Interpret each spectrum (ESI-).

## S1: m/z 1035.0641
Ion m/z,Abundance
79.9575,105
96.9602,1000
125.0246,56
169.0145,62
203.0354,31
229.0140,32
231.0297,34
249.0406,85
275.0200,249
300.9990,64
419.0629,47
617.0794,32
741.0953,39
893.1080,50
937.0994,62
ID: No annotation. Collision energy 27.5.

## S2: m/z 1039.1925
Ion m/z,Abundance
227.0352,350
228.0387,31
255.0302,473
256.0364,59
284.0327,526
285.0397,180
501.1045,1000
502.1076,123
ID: No annotation. Collision energy 27.5.

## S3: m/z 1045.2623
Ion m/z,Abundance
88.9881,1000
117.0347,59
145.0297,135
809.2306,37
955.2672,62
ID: No confident match or formula. Collision energy 27.5.

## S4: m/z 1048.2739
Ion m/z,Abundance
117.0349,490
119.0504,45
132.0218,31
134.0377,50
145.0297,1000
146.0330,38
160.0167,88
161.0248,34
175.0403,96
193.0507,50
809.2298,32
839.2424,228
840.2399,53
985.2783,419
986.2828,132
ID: No confident match or formula. Collision energy 27.5.

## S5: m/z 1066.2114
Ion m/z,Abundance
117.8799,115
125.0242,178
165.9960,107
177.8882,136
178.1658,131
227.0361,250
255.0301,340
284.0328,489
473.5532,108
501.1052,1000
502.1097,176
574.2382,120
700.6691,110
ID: Not annotated. Collision energy 27.5.

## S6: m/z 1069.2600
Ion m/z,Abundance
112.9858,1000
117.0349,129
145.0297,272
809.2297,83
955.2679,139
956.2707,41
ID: Unknown. Collision energy 27.5.

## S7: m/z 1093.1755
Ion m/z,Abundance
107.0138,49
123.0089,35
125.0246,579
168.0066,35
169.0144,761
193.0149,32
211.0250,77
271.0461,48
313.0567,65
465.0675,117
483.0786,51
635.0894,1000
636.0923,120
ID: No confident match or formula. Collision energy 27.5.

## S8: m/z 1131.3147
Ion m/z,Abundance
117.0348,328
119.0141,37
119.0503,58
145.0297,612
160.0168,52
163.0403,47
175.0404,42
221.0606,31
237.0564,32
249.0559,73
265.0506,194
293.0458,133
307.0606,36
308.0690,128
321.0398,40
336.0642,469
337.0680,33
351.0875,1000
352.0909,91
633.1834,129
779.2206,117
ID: No annotation. Collision energy 27.5.

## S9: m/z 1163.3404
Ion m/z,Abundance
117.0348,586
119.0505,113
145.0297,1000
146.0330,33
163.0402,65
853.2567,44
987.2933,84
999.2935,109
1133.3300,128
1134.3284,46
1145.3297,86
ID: Unknown. Collision energy 27.5.

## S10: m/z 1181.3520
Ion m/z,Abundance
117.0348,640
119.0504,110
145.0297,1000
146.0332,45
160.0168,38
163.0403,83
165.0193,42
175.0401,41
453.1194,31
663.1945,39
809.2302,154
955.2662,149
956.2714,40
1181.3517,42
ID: Not annotated. Collision energy 27.5.

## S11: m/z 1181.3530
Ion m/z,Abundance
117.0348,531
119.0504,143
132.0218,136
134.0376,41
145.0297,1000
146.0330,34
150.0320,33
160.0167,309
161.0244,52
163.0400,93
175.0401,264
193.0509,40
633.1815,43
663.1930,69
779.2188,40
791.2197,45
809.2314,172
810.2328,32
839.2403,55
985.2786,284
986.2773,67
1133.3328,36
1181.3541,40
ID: Not annotated. Collision energy 27.5.

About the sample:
Organism listed for the study: Persicaria chinensis
MS platform: Q Exactive
Dataset: Reference metabolome of Persicaria chinensis, several tissues, redundant spectra removed
